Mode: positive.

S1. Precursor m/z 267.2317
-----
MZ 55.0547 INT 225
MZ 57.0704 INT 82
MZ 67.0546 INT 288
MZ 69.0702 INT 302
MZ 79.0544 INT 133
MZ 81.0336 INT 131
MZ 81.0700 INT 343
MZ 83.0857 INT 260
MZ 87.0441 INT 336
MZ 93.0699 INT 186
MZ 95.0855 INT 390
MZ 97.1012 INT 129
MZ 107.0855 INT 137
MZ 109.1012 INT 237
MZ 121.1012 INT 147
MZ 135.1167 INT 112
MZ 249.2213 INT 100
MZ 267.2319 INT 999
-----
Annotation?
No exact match. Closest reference: FA 18:1 ([M+H-H2O]+ 265.2526), shifted by +1.9793 (+O -CH2). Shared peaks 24, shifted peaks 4. That gives C17H31O2+. The scaffold is a hypothesis. RT 323 s.
Assigned peaks: 55.0547 C4H7+; 57.0704 C4H9+; 67.0546 C5H7+; 69.0702 C5H9+; 79.0544 C6H7+; 81.0336 C5H5O+; 81.0700 C6H9+; 83.0857 C6H11+; 87.0441 C4H7O2+; 93.0699 C7H9+; 95.0855 C7H11+; 97.1012 C7H13+; 107.0855 C8H11+; 109.1012 C8H13+; 121.1012 C9H13+; 135.1167 C10H15+; 249.2213 C17H29O+ (loss of H2O); 267.2319 precursor

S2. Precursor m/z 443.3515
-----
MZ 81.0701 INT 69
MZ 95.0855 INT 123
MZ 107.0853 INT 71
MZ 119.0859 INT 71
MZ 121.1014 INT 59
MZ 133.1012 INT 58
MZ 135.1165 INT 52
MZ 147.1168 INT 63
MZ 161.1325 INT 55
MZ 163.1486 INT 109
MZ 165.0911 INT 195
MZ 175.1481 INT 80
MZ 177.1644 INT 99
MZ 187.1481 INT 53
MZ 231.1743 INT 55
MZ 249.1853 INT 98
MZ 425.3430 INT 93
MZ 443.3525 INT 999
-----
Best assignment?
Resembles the [M+H]+ spectrum of Soyaspongenol C (CC1(C)C=CC2(C)CCC3(C)C(=CCC4C5(C)CCC(O)C(C)(CO)C5CCC43C)C2C1, m/z 441.3727); the precursor differs by +O -CH2. 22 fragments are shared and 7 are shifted. That gives C29H46O3 ([M+H]+). The formula is firmer than the structure. RT 323 s.
Assigned peaks: 81.0701 C6H9+; 95.0855 C7H11+; 107.0853 C8H11+; 119.0859 C9H11+; 121.1014 C9H13+; 133.1012 C10H13+; 135.1165 C10H15+; 147.1168 C11H15+; 161.1325 C12H17+; 163.1486 C12H19+; 175.1481 C13H19+; 177.1644 C13H21+; 187.1481 C14H19+; 231.1743 C16H23O+; 249.1853 C16H25O2+; 425.3430 C29H45O2+ (loss of H2O); 443.3525 precursor

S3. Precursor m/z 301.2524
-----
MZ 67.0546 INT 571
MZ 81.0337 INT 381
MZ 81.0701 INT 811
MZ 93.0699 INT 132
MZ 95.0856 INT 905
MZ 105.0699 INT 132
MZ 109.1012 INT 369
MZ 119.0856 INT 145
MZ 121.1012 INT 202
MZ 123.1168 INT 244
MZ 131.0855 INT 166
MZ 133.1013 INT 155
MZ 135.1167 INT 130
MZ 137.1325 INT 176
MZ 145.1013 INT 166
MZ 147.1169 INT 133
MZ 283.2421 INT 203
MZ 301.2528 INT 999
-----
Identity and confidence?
Composition C21H33O+; not identified further. RT 323 s.
Assigned peaks: 67.0546 C5H7+; 81.0337 C5H5O+; 81.0701 C6H9+; 93.0699 C7H9+; 95.0856 C7H11+; 105.0699 C8H9+; 109.1012 C8H13+; 119.0856 C9H11+; 121.1012 C9H13+; 123.1168 C9H15+; 131.0855 C10H11+; 133.1013 C10H13+; 135.1167 C10H15+; 137.1325 C10H17+; 145.1013 C11H13+; 147.1169 C11H15+; 283.2421 C21H31+ (loss of H2O); 301.2528 precursor

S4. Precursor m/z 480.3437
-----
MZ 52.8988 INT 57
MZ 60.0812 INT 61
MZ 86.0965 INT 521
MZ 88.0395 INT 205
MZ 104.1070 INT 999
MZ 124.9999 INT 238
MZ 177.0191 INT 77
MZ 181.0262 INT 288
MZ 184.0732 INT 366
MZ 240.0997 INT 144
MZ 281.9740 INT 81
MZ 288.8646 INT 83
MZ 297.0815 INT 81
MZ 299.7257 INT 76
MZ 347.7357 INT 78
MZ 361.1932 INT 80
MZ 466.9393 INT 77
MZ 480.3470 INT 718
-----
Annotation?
Likely formula C24H50NO6P ([M+H]+, ion C24H51NO6P+). Class: Glycerophospholipids. RT 323 s.
Assigned peaks: 60.0812 C3H10N+; 86.0965 C5H12N+; 88.0395 C3H6NO2+; 104.1070 C5H14NO+; 124.9999 C2H6O4P+; 181.0262 C5H10O5P+; 184.0732 C5H15NO4P+; 240.0997 C8H19NO5P+; 480.3470 precursor

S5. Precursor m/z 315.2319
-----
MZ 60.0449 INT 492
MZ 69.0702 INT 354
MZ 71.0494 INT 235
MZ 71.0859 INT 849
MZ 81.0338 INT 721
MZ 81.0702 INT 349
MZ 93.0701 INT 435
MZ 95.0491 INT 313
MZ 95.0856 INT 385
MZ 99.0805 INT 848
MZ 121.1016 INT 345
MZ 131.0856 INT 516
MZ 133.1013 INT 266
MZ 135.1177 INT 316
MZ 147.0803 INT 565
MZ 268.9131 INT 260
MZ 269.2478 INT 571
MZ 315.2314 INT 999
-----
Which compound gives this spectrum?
Composition C21H31O2+; not identified further. RT 324 s.
Assigned peaks: 69.0702 C5H9+; 71.0494 C4H7O+; 71.0859 C5H11+; 81.0338 C5H5O+; 81.0702 C6H9+; 93.0701 C7H9+; 95.0491 C6H7O+; 95.0856 C7H11+; 99.0805 C6H11O+; 121.1016 C9H13+; 131.0856 C10H11+; 133.1013 C10H13+; 135.1177 C10H15+; 147.0803 C10H11O+; 315.2314 precursor

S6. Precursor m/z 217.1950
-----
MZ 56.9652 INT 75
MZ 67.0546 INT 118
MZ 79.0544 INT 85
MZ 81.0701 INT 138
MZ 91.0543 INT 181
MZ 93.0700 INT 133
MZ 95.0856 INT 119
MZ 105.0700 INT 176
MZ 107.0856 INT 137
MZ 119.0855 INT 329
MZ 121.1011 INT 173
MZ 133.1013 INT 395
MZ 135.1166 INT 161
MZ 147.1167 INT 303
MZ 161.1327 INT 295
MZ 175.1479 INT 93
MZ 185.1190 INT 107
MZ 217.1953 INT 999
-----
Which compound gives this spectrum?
Composition C16H25+; not identified further. RT 325 s.
Assigned peaks: 67.0546 C5H7+; 79.0544 C6H7+; 81.0701 C6H9+; 91.0543 C7H7+; 93.0700 C7H9+; 95.0856 C7H11+; 105.0700 C8H9+; 107.0856 C8H11+; 119.0855 C9H11+ (loss of C7H14); 121.1011 C9H13+ (loss of C7H12); 133.1013 C10H13+ (loss of C6H12); 135.1166 C10H15+ (loss of C6H10); 147.1167 C11H15+ (loss of C5H10); 161.1327 C12H17+ (loss of C4H8); 175.1479 C13H19+ (loss of C3H6); 217.1953 precursor

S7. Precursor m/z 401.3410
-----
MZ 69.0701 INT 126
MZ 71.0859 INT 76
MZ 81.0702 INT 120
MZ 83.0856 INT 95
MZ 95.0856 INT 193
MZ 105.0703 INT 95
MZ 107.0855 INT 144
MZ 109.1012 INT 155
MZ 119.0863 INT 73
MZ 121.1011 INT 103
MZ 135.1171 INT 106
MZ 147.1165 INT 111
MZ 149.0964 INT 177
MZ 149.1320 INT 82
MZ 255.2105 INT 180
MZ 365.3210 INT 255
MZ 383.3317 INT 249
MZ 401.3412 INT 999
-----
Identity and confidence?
Likely formula C27H44O2 ([M+H]+, ion C27H45O2+). Class: Steroids and steroid derivatives. RT 326 s.
Chance of each structure for C27H44O2 [M+H]+: Calcidiol, C=C1CCC(O)CC1=CC=C1CCCC2(C)C1CCC2C(C)CCCC(C)(C)O (0.28); cholesta-5,7-dien-3beta,25-diol, CC(CCCC(C)(C)O)C1CCC2C3=CC=C4CC(O)CCC4(C)C3CCC21C (0.12); Colestolone, CC(C)CCCC(C)C1CC(=O)C2=C3CCC4CC(O)CCC4(C)C3CCC21C (0.11); 7-Oxocholesterol, CC(C)CCCC(C)C1CCC2C3C(=O)C=C4CC(O)CCC4(C)C3CCC12C (0.09); other (0.40)
Assigned peaks: 69.0701 C5H9+; 71.0859 C5H11+; 81.0702 C6H9+; 83.0856 C6H11+; 95.0856 C7H11+; 105.0703 C8H9+; 107.0855 C8H11+; 109.1012 C8H13+; 119.0863 C9H11+; 121.1011 C9H13+; 135.1171 C10H15+; 147.1165 C11H15+; 149.0964 C10H13O+; 149.1320 C11H17+; 255.2105 C19H27+; 365.3210 C27H41+ (loss of 2 H2O); 383.3317 C27H43O+ (loss of H2O); 401.3412 precursor

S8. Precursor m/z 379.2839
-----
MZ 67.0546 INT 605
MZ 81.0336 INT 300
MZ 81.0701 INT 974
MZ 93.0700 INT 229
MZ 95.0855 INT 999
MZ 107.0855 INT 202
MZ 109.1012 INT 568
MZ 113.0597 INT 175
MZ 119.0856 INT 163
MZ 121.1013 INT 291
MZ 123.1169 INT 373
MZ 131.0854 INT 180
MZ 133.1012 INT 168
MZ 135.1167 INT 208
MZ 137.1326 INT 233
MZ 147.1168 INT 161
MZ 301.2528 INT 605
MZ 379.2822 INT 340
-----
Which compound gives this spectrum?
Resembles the [M+H]+ spectrum of MG 18:3 (m/z 353.2686); the precursor differs by +C2H2. 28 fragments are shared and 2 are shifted. So [M+H]+ of C23H38O4. The formula is firmer than the structure. RT 326 s.
Assigned peaks: 67.0546 C5H7+; 81.0701 C6H9+; 93.0700 C7H9+; 95.0855 C7H11+; 107.0855 C8H11+; 109.1012 C8H13+; 119.0856 C9H11+; 121.1013 C9H13+; 123.1169 C9H15+; 131.0854 C10H11+; 133.1012 C10H13+; 135.1167 C10H15+; 137.1326 C10H17+; 147.1168 C11H15+; 379.2822 precursor

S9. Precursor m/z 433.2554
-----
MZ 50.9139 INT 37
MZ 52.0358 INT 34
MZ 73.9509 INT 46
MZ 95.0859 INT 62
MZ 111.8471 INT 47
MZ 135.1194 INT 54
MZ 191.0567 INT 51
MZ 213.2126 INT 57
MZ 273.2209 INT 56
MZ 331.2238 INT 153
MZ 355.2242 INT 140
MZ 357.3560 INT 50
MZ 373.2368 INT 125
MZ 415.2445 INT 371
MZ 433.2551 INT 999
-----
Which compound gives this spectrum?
Likely formula C23H38O6 ([M+Na]+, ion C23H38NaO6+). RT 327 s.
Assigned peaks: 95.0859 C7H11+; 273.2209 C19H29O+; 331.2238 C19H32NaO3+; 355.2242 C21H32NaO3+ (loss of C2H6O3); 373.2368 C23H33O4+ (loss of H5NaO2); 415.2445 C23H36NaO5+ (loss of H2O); 433.2551 precursor

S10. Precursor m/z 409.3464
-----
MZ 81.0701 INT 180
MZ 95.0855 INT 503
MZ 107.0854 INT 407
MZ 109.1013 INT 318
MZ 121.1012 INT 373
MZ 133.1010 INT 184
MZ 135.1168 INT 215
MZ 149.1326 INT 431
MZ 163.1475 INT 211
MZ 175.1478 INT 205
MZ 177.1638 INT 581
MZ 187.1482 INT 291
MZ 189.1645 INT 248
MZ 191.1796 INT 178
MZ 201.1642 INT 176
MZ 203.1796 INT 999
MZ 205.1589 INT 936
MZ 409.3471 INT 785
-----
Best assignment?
Composition C29H45O+; not identified further. Class: Prenol lipids. RT 328 s.
Chance of each structure for C29H44O [M+H]+: 24-Norursa-3,12-dien-11-one, CC1=CCCC2(C)C1CCC1(C)C2C(=O)C=C2C3C(C)C(C)CCC3(C)CCC21C (0.17); CC1(C)CCC2=C(C1)C1=CCC3C4(C)CCC(=O)C(C)(C)C4CCC3(C)C1(C)CC2 (in silico) (0.03); other (0.80)
Assigned peaks: 81.0701 C6H9+; 95.0855 C7H11+; 107.0854 C8H11+; 109.1013 C8H13+; 121.1012 C9H13+; 133.1010 C10H13+; 135.1168 C10H15+; 149.1326 C11H17+; 163.1475 C12H19+; 175.1478 C13H19+; 177.1638 C13H21+; 187.1482 C14H19+; 189.1645 C14H21+; 191.1796 C14H23+; 201.1642 C15H21+; 203.1796 C15H23+; 205.1589 C14H21O+; 409.3471 precursor

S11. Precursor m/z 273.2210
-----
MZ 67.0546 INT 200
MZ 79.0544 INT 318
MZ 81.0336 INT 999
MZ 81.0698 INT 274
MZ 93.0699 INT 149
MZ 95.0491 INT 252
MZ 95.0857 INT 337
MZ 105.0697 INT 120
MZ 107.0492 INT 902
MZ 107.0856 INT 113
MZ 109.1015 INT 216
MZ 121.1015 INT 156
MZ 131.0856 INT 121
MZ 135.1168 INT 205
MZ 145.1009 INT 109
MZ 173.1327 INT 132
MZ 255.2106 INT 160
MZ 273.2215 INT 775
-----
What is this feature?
Composition C19H29O+; not identified further. RT 328 s.
Assigned peaks: 67.0546 C5H7+; 79.0544 C6H7+; 81.0336 C5H5O+; 81.0698 C6H9+; 93.0699 C7H9+; 95.0491 C6H7O+; 95.0857 C7H11+; 105.0697 C8H9+; 107.0492 C7H7O+; 107.0856 C8H11+; 109.1015 C8H13+; 121.1015 C9H13+; 131.0856 C10H11+; 135.1168 C10H15+; 145.1009 C11H13+; 173.1327 C13H17+; 255.2106 C19H27+ (loss of H2O); 273.2215 precursor

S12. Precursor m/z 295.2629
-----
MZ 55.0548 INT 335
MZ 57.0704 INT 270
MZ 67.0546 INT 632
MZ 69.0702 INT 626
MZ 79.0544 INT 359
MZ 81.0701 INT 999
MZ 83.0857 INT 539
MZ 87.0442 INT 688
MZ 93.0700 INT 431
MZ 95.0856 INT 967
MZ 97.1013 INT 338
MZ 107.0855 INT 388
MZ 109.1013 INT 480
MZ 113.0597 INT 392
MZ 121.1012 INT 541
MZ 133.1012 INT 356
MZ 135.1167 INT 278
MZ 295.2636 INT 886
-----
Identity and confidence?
Composition C19H35O2+; not identified further. RT 330 s.
Assigned peaks: 55.0548 C4H7+; 57.0704 C4H9+; 67.0546 C5H7+; 69.0702 C5H9+; 79.0544 C6H7+; 81.0701 C6H9+; 83.0857 C6H11+; 87.0442 C4H7O2+; 93.0700 C7H9+; 95.0856 C7H11+; 97.1013 C7H13+; 107.0855 C8H11+; 109.1013 C8H13+; 113.0597 C6H9O2+; 121.1012 C9H13+; 133.1012 C10H13+; 135.1167 C10H15+; 295.2636 precursor

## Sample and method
Sample origin: Homo sapiens
Acquired on: Q Exactive
Time: 14 days before diet
Treatment: Rox diet
Clinical group: rheumatoid arthritis
Material: feces
Project: Pilot Data - Human Rheumatoid arthritis
